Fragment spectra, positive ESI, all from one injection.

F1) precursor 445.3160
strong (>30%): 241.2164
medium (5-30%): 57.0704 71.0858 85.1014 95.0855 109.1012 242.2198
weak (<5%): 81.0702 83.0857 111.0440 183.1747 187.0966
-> Formula only (level 4): C24H44O7, [M+H]+. Elutes at 464 s.
Annotated peaks: m/z 57.0704 C4H9+; m/z 71.0858 C5H11+; m/z 85.1014 C6H13+; m/z 95.0855 C7H11+; m/z 109.1012 C8H13+; m/z 111.0440 C6H7O2+; m/z 183.1747 C12H23O+; m/z 241.2164 C15H29O2+

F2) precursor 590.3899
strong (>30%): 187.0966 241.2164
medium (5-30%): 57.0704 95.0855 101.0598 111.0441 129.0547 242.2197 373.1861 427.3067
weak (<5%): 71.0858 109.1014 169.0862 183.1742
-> Likely formula C30H52O10 ([M+NH4]+, ion C30H56NO10+). Likely class: Carboxylic acids and derivatives. Estimated probability 0.99. Elutes at 475 s.
Annotated peaks: m/z 57.0704 C4H9+; m/z 71.0858 C5H11+; m/z 95.0855 C7H11+; m/z 101.0598 C5H9O2+; m/z 109.1014 C8H13+; m/z 111.0441 C6H7O2+; m/z 129.0547 C6H9O3+; m/z 169.0862 C9H13O3+; m/z 187.0966 C9H15O4+; m/z 241.2164 C15H29O2+; m/z 373.1861 C18H29O8+; m/z 427.3067 C24H43O6+

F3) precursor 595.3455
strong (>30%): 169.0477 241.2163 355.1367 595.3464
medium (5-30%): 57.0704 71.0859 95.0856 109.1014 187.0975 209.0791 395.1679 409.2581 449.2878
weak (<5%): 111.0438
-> Likely formula C30H52O10 ([M+Na]+, ion C30H52NaO10+). Likely class: Carboxylic acids and derivatives. Estimated probability 0.95. Elutes at 476 s.
Annotated peaks: m/z 57.0704 C4H9+; m/z 71.0859 C5H11+; m/z 95.0856 C7H11+; m/z 109.1014 C8H13+; m/z 111.0438 C6H7O2+; m/z 169.0477 C6H10NaO4+; m/z 187.0975 C9H15O4+; m/z 209.0791 C9H14NaO4+; m/z 241.2163 C15H29O2+; m/z 355.1367 C15H24NaO8+; m/z 395.1679 C18H28NaO8+; m/z 409.2581 C23H37O6+; m/z 449.2878 C24H42NaO6+; m/z 595.3464 C30H52NaO10+ precursor

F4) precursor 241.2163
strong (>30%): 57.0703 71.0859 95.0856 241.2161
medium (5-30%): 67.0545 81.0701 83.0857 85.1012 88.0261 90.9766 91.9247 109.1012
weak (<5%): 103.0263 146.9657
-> Composition C15H29O2+; not identified further. Likely class: Fatty Acyls. Estimated probability 1.00. Possibly an in-source product of F2. Elutes at 478 s.
Annotated peaks: m/z 57.0703 C4H9+; m/z 67.0545 C5H7+; m/z 71.0859 C5H11+; m/z 81.0701 C6H9+; m/z 83.0857 C6H11+; m/z 85.1012 C6H13+; m/z 95.0856 C7H11+; m/z 109.1012 C8H13+; m/z 241.2161 C15H29O2+ precursor

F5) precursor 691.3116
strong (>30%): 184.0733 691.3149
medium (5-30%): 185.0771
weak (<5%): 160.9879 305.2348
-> Not annotated. Elutes at 482 s.

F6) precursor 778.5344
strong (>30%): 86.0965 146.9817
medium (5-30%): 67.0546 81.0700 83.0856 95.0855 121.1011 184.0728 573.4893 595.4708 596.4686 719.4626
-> Likely formula C42H78NO8P ([M+Na]+, ion C42H78NNaO8P+). Estimated probability 0.93. Elutes at 529 s.
Annotated peaks: m/z 67.0546 C5H7+; m/z 81.0700 C6H9+; m/z 83.0856 C6H11+; m/z 86.0965 C5H12N+; m/z 95.0855 C7H11+; m/z 121.1011 C9H13+; m/z 146.9817 C2H5NaO4P+; m/z 573.4893 C37H65O4+; m/z 719.4626 C39H69NaO8P+ (C3H9N lost)
